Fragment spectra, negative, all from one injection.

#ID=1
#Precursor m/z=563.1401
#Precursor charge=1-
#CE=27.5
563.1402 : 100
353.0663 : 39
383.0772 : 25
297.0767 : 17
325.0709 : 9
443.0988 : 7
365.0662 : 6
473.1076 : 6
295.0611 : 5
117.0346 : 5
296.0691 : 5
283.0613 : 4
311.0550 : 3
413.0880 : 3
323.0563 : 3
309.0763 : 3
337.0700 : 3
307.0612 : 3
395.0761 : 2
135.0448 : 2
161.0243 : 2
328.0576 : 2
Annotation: [M-H]- of C26H28O14: O=c1cc(-c2ccc(O)cc2)oc2c(C3OC(CO)C(O)C(O)C3O)c(O)c(C3OC(CO)C(O)C3O)c(O)c12, or an isomer much like it. (p = 1.00).
Chance of each structure for C26H28O14 [M-H]-: Schaftoside, O=c1cc(-c2ccc(O)cc2)oc2c(C3OCC(O)C(O)C3O)c(O)c(C3OC(CO)C(O)C(O)C3O)c(O)c12 0.14 | Isoschaftoside, O=c1cc(-c2ccc(O)cc2)oc2c(C3OC(CO)C(O)C(O)C3O)c(O)c(C3OCC(O)C(O)C3O)c(O)c12 0.11 | Apigenin 6-C-glucoside 8-C-arabinoside, O=c1cc(-c2ccc(O)cc2)oc2c(C3OC(CO)C(O)C3O)c(O)c(C3OC(CO)C(O)C(O)C3O)c(O)c12 0.05 | O=c1cc(-c2ccc(O)cc2)oc2c(C3OC(CO)C(O)C(O)C3O)c(O)c(C3OC(CO)C(O)C3O)c(O)c12 0.03 | not listed 0.67
Peak formulas, by exact mass: 117.0346: C8H5O- | 135.0448: C8H7O2- | 161.0243: C9H5O3- | 283.0613: C16H11O5- | 295.0611: C17H11O5- | 296.0691: C17H12O5-• | 297.0767: C17H13O5- | 307.0612: C18H11O5- | 309.0763: C18H13O5- | 323.0563: C18H11O6- | 353.0663: C19H13O7- | 365.0662: C20H13O7- (C6H14O7 lost) | 383.0772: C20H15O8- (C6H12O6 lost) | 413.0880: C21H17O9- (C5H10O5 lost) | 443.0988: C22H19O10- (C4H8O4 lost) | 563.1402: C26H27O14- precursor

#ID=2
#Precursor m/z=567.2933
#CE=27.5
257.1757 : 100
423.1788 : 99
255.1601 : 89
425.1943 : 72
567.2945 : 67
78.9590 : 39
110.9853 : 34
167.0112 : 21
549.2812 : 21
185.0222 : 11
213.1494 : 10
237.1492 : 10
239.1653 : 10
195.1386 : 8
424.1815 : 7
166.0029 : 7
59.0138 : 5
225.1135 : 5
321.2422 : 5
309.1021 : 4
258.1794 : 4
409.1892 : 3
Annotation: Unassigned.

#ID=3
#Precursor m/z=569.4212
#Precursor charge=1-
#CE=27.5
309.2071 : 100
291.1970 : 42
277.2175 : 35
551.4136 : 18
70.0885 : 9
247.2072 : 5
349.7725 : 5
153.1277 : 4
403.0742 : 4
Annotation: Tentative composition C36H57O5-. (p = 0.78).
Peak formulas, by exact mass: 247.2072: C17H27O- | 277.2175: C18H29O2- | 291.1970: C18H27O3- | 309.2071: C18H29O4-

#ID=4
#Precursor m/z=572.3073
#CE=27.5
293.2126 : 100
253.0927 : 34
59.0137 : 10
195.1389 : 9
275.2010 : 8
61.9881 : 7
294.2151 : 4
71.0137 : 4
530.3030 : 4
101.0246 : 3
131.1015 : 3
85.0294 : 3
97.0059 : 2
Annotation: No confident match or formula.

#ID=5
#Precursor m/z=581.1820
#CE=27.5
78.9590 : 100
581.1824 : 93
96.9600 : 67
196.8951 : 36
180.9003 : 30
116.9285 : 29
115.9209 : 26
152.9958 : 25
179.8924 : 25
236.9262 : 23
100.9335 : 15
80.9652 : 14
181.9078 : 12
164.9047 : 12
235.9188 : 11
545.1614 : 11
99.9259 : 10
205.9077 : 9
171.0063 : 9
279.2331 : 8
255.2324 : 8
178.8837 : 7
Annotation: Unknown.

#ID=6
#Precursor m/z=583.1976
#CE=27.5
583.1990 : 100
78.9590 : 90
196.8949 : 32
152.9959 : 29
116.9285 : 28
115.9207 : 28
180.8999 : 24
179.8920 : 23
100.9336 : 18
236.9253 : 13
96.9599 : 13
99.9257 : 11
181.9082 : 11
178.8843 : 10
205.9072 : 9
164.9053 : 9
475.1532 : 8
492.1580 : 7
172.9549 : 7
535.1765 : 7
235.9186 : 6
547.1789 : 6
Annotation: Unknown.

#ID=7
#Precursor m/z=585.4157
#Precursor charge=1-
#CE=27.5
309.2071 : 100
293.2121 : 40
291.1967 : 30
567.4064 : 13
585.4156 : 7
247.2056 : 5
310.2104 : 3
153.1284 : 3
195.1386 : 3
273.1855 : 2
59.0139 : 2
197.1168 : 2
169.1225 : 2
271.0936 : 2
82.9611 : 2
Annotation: The ion is C36H57O6-. (p = 0.94).
Peak formulas, by exact mass: 291.1967: C18H27O3- | 293.2121: C18H29O3- | 309.2071: C18H29O4- | 567.4064: C36H55O5- (H2O lost) | 585.4156: C36H57O6- precursor

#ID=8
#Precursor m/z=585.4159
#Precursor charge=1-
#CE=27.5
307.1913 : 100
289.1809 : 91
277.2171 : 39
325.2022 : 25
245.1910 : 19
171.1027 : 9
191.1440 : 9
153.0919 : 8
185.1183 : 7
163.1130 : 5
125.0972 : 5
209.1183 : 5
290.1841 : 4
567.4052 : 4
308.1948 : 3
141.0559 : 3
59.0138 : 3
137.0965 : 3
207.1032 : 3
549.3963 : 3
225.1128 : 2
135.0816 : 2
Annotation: The ion is C36H57O6-. (p = 0.94).
Peak formulas, by exact mass: 125.0972: C8H13O- | 153.0919: C9H13O2- | 163.1130: C11H15O- | 171.1027: C9H15O3- | 185.1183: C10H17O3- | 191.1440: C13H19O- | 209.1183: C12H17O3- | 245.1910: C17H25O- | 277.2171: C18H29O2- | 289.1809: C18H25O3- | 307.1913: C18H27O4- | 325.2022: C18H29O5-

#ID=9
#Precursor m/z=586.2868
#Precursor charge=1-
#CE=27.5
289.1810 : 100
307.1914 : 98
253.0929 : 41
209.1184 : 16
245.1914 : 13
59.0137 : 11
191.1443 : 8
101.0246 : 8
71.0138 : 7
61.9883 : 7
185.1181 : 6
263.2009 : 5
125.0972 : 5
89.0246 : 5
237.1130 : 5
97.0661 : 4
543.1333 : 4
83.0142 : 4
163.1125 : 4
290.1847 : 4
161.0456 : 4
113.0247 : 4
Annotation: The ion is best explained as C28H44NO12-.
Peak formulas, by exact mass: 59.0137: C2H3O2- | 71.0138: C3H3O2- | 89.0246: C3H5O3- | 97.0661: C6H9O- | 101.0246: C4H5O3- | 125.0972: C8H13O- | 185.1181: C10H17O3- | 191.1443: C13H19O- | 209.1184: C12H17O3- | 237.1130: C13H17O4- | 245.1914: C17H25O- | 253.0929: C9H17O8- | 289.1810: C18H25O3- | 307.1914: C18H27O4-

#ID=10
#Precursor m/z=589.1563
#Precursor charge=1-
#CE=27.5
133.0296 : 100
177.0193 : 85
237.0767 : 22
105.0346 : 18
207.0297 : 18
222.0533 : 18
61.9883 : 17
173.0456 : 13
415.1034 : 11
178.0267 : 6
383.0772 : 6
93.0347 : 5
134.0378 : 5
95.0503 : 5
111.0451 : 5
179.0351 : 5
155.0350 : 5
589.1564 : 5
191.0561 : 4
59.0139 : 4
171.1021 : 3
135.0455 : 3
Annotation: The ion is C28H29O14-. (p = 0.98).
Peak formulas, by exact mass: 59.0139: C2H3O2- | 93.0347: C6H5O- | 95.0503: C6H7O- | 105.0346: C7H5O- | 111.0451: C6H7O2- | 133.0296: C8H5O2- | 155.0350: C7H7O4- | 173.0456: C7H9O5- | 177.0193: C9H5O4- | 179.0351: C9H7O4- | 191.0561: C7H11O6- | 207.0297: C10H7O5- | 222.0533: C11H10O5-• | 237.0767: C12H13O5- | 383.0772: C20H15O8- | 415.1034: C21H19O9- (C7H10O5 lost) | 589.1564: C28H29O14- precursor

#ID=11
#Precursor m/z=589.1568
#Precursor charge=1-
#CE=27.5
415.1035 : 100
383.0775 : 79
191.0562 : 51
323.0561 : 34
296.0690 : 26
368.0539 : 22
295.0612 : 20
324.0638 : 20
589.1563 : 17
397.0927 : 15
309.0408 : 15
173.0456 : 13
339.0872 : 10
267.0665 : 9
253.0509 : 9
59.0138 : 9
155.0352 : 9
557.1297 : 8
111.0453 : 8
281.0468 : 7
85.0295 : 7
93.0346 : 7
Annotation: Ion C28H29O14-, likely [M-H]- of C28H30O14; structure open. (p = 0.98).
Peak formulas, by exact mass: 59.0138: C2H3O2- | 85.0295: C4H5O2- | 93.0346: C6H5O- | 111.0453: C6H7O2- | 155.0352: C7H7O4- | 173.0456: C7H9O5- | 191.0562: C7H11O6- | 253.0509: C15H9O4- | 267.0665: C16H11O4- | 281.0468: C16H9O5- | 295.0612: C17H11O5- | 296.0690: C17H12O5-• | 309.0408: C17H9O6- | 323.0561: C18H11O6- | 324.0638: C18H12O6-• | 339.0872: C19H15O6- | 368.0539: C19H12O8-• | 383.0775: C20H15O8- | 397.0927: C21H17O8- (C7H12O6 lost) | 415.1035: C21H19O9- (C7H10O5 lost) | 557.1297: C27H25O13- (CH4O lost) | 589.1563: C28H29O14- precursor

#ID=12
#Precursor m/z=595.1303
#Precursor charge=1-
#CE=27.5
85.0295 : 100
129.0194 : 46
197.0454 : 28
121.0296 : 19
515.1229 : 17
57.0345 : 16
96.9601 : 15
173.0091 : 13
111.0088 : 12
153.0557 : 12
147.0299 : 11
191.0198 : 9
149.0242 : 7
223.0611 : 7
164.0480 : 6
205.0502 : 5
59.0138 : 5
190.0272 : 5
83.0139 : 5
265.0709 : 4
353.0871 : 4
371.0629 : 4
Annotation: Ion C26H27O16-, likely [M-H]- of C26H28O16; structure open. (p = 0.97).
Chance of each structure for C26H28O16 [M-H]-: COc1cc(C=CC(=O)OC(C(=O)O)C(O)C(O)C(OC(=O)c2cc(OC)c(O)c(OC)c2)C(=O)O)cc(OC)c1O (in silico) 0.12 | not listed 0.88
Peak formulas, by exact mass: 57.0345: C3H5O- | 59.0138: C2H3O2- | 83.0139: C4H3O2- | 85.0295: C4H5O2- | 111.0088: C5H3O3- | 121.0296: C7H5O2- | 129.0194: C5H5O4- | 147.0299: C5H7O5- | 149.0242: C8H5O3- | 153.0557: C8H9O3- | 173.0091: C6H5O6- | 191.0198: C6H7O7- | 197.0454: C9H9O5- | 205.0502: C11H9O4- | 223.0611: C11H11O5-

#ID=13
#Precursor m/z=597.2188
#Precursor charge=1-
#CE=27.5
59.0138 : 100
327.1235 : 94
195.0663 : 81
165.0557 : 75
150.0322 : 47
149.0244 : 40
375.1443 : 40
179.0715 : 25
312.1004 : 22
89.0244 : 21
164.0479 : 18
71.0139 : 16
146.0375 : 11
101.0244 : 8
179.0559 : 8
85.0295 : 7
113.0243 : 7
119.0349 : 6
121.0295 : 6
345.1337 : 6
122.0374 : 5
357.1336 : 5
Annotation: The ion is C28H37O14-. Likely class: Lignan glycosides. (p = 1.00).
Peak formulas, by exact mass: 59.0138: C2H3O2- | 71.0139: C3H3O2- | 85.0295: C4H5O2- | 89.0244: C3H5O3- | 101.0244: C4H5O3- | 113.0243: C5H5O3- | 119.0349: C4H7O4- | 121.0295: C7H5O2- | 146.0375: C9H6O2-• | 149.0244: C8H5O3- | 150.0322: C8H6O3-• | 164.0479: C9H8O3-• | 165.0557: C9H9O3- | 179.0559: C6H11O6- | 179.0715: C10H11O3- | 195.0663: C10H11O4- | 312.1004: C18H16O5-• | 327.1235: C19H19O5- | 345.1337: C19H21O6- | 375.1443: C20H23O7-

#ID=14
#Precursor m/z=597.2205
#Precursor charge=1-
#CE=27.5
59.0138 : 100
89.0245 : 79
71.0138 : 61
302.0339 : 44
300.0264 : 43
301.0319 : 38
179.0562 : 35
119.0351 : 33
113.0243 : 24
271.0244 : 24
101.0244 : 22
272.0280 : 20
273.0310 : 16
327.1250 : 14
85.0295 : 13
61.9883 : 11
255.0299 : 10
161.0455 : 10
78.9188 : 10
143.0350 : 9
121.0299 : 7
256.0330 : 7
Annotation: The ion is C28H37O14-. (p = 0.99).
Peak formulas, by exact mass: 59.0138: C2H3O2- | 71.0138: C3H3O2- | 85.0295: C4H5O2- | 89.0245: C3H5O3- | 101.0244: C4H5O3- | 113.0243: C5H5O3- | 119.0351: C4H7O4- | 121.0299: C7H5O2- | 143.0350: C6H7O4- | 161.0455: C6H9O5- | 179.0562: C6H11O6- | 327.1250: C19H19O5-

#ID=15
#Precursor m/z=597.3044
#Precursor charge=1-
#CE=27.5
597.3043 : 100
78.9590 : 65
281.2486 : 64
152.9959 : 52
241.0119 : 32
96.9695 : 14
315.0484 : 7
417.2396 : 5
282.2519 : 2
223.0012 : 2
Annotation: LPI 18:1, C27H51O12P, [M-H]-; lysophosphatidylinositol by its class-specific fragments. Double-bond position and branching are not determined.
Peak formulas, by exact mass: 78.9590: O3P- | 96.9695: H2O4P- | 152.9959: C3H6O5P- | 241.0119: C6H10O8P- | 281.2486: C18H33O2- | 315.0484: C9H16O10P- | 597.3043: C27H50O12P- precursor

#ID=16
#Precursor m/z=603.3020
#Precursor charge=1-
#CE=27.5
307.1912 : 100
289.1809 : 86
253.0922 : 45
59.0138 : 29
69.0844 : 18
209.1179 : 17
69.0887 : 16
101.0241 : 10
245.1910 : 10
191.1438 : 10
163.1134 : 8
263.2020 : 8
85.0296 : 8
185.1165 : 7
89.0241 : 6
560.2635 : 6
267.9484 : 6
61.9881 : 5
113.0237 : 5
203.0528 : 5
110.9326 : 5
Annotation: The ion is C29H47O13-. (p = 0.95).
Peak formulas, by exact mass: 59.0138: C2H3O2- | 85.0296: C4H5O2- | 89.0241: C3H5O3- | 101.0241: C4H5O3- | 113.0237: C5H5O3- | 163.1134: C11H15O- | 191.1438: C13H19O- | 209.1179: C12H17O3- | 245.1910: C17H25O- | 263.2020: C17H27O2- | 289.1809: C18H25O3- | 307.1912: C18H27O4-

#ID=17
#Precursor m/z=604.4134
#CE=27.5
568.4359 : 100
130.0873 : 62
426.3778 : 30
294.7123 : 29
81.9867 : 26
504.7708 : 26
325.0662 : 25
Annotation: No annotation.

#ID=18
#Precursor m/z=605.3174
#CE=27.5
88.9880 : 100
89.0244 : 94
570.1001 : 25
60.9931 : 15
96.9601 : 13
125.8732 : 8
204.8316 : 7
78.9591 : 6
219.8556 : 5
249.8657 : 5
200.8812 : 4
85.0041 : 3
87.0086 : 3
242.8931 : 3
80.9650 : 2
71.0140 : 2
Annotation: Not annotated.

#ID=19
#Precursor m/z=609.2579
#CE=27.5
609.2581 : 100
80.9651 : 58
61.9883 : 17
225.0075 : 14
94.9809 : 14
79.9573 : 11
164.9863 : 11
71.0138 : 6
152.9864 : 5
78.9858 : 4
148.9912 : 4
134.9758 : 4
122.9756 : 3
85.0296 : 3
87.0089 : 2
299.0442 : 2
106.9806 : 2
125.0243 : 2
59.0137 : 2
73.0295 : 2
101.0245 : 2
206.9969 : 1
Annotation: No confident match or formula.

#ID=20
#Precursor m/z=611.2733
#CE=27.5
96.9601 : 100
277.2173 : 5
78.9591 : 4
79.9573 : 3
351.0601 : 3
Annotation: Unknown.

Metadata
Source given for the study: Rostellularia procumbens
Instrument: Q Exactive
Dataset: Reference metabolome of Rostellularia procumbens, several tissues, redundant spectra removed
